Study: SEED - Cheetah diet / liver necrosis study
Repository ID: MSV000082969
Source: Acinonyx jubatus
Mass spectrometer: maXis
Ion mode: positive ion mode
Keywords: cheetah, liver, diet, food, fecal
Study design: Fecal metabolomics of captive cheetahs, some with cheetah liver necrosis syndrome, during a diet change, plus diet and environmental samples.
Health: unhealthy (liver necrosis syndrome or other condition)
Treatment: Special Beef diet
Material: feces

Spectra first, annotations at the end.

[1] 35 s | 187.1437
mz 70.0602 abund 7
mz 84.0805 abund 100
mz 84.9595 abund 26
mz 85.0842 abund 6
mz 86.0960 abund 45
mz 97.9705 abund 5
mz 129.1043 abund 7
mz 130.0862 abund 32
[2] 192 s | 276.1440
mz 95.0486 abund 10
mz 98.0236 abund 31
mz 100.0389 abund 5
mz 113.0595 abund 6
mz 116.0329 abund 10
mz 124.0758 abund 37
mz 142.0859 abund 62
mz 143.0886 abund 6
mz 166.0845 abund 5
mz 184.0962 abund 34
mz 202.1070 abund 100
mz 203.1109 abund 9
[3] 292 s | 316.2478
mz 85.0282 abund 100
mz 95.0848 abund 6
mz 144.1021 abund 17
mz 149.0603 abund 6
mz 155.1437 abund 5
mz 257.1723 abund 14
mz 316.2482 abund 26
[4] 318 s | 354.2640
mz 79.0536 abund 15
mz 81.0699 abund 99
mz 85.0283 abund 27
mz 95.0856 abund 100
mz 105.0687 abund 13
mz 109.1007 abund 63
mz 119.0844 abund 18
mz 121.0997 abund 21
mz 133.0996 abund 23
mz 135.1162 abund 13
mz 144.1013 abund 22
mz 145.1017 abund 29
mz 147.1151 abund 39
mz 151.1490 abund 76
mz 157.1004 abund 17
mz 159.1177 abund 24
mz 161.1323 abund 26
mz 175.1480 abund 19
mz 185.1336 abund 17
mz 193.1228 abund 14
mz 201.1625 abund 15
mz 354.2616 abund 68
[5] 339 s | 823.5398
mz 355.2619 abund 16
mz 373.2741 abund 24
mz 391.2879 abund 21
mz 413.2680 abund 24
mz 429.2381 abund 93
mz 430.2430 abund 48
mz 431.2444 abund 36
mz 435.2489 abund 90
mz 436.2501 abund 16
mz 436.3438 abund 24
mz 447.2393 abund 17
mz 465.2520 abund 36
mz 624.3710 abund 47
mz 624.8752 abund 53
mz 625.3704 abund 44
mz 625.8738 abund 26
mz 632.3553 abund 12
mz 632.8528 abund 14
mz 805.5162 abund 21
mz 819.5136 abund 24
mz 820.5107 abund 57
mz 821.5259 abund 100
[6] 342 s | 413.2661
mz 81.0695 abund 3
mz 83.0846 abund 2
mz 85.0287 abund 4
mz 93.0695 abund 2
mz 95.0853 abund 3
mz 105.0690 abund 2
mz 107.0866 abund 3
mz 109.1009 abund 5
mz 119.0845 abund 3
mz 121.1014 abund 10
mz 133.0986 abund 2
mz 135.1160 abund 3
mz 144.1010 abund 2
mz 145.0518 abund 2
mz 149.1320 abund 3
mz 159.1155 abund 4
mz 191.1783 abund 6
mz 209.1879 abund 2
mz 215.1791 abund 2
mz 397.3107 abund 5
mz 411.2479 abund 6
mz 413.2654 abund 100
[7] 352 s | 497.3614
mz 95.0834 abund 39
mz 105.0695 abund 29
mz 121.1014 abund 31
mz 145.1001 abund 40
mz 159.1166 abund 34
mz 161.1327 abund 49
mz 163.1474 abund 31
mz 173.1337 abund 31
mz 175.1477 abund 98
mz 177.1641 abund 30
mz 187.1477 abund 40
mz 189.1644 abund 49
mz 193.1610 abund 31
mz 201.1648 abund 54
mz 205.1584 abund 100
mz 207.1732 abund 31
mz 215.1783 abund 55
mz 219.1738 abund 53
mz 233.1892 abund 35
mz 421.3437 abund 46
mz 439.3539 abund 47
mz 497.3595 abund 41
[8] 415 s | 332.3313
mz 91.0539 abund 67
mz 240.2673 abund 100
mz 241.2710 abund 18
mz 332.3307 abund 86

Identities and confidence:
1 (187.1437): Composition C9H19N2O2+; not identified further.
Fragment ions: 130.0862 C6H12NO2+ loss of C3H7N; 86.0960 C5H12N+; 84.0805 C5H10N+
2 (276.1440): C12H22NO6+; most likely C12H21NO6 as [M+H]+. No structure assigned.
Fragment ions: 202.1070 C9H16NO4+ loss of C3H6O2; 184.0962 C9H14NO3+ loss of C3H8O3; 142.0859 C7H12NO2+; 124.0758 C7H10NO+; 113.0595 C6H9O2+; 100.0389 C4H6NO2+; 98.0236 C4H4NO2+; 95.0486 C6H7O+
Possible structures for C12H21NO6 [M+H]+ (probability): CCC(=O)OCC(C)(C)C(O)C(=O)NCCC(=O)O (in silico) (20%); CCC(=O)OC(=O)CCNC(=O)C(O)C(C)(C)CO (5%); other (75%)
3 (316.2478): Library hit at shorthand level: CAR 10:0 | C17H33NO4 | [M+H]+.
Fragment ions: 316.2482 C17H34NO4+ precursor; 144.1021 C7H14NO2+; 95.0848 C7H11+; 85.0282 C4H5O2+
4 (354.2640): Composition C20H36NO4+; not identified further.
Fragment ions: 354.2616 C20H36NO4+ precursor; 175.1480 C13H19+; 161.1323 C12H17+; 157.1004 C12H13+; 145.1017 C11H13+; 144.1013 C7H14NO2+; 135.1162 C10H15+; 119.0844 C9H11+; 109.1007 C8H13+; 105.0687 C8H9+; 95.0856 C7H11+; 85.0283 C4H5O2+; 81.0699 C6H9+; 79.0536 C6H7+
5 (823.5398): Unknown.
6 (413.2661): C24H38NaO4+; most likely C24H38O4 as [M+Na]+. No structure assigned.
Fragment ions: 413.2654 C24H38NaO4+ precursor; 215.1791 C16H23+; 209.1879 C12H26NaO+; 191.1783 C14H23+; 159.1155 C12H15+; 149.1320 C11H17+; 135.1160 C10H15+; 121.1014 C9H13+; 119.0845 C9H11+; 109.1009 C8H13+; 105.0690 C8H9+; 95.0853 C7H11+; 93.0695 C7H9+; 85.0287 C4H5O2+; 83.0846 C6H11+; 81.0695 C6H9+
Possible structures for C24H38O4 [M+Na]+ (probability): 12-Ketolithocholic acid, CC(CCC(=O)O)C1CCC2C3CCC4CC(O)CCC4(C)C3CC(=O)C12C (12%); 3a,7k-chenodeoxy-cholic-acid, CC(CCC(=O)O)C1CCC2C3C(=O)CC4CC(O)CCC4(C)C3CCC12C (10%); CC(CCC(=O)O)C1CCC2C3CC(=O)C4CC(O)CCC4(C)C3CCC12C (7%); 3beta-Hydroxy-11-oxo-5beta-cholan-24-oic Acid, CC(CCC(=O)O)C1CCC2C3CCC4CC(O)CCC4(C)C3C(=O)CC12C (3%); other (68%)
7 (497.3614): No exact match. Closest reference: 2a-Acetoxy-3,22-stictandione, CC(=O)OC1CC2(C)C(CCC3(C)C2CCC2C4(C)CCC(C)(C)C(=O)C4CCC23C)C(C)(C)C1=O ([M+H]+ 499.3782), shifted by -2.0157 (-H2). That gives C32H48O4 ([M+H]+). Treat the relationship as a lead only.
Fragment ions: 497.3595 C32H49O4+ precursor; 439.3539 C30H47O2+ loss of C2H2O2; 421.3437 C30H45O+ loss of C2H4O3; 233.1892 C16H25O+; 219.1738 C15H23O+; 215.1783 C16H23+; 207.1732 C14H23O+; 205.1584 C14H21O+; 187.1477 C14H19+; 177.1641 C13H21+; 175.1477 C13H19+; 163.1474 C12H19+; 161.1327 C12H17+; 159.1166 C12H15+; 145.1001 C11H13+; 121.1014 C9H13+; 105.0695 C8H9+
8 (332.3313): Benzyl-dimethyl-tetradecylammonium, CCCCCCCCCCCCCC[N+](C)(C)Cc1ccccc1 or a close isomer (C23H42N, [M]+). Class: Benzene and substituted derivatives.
Fragment ions: 332.3307 C23H42N+ precursor; 240.2673 C16H34N+ loss of C7H8; 91.0539 C7H7+
Possible structures for C23H42N [M]+ (probability): Benzyl-dimethyl-tetradecylammonium, CCCCCCCCCCCCCC[N+](C)(C)Cc1ccccc1 (97%); other (3%)
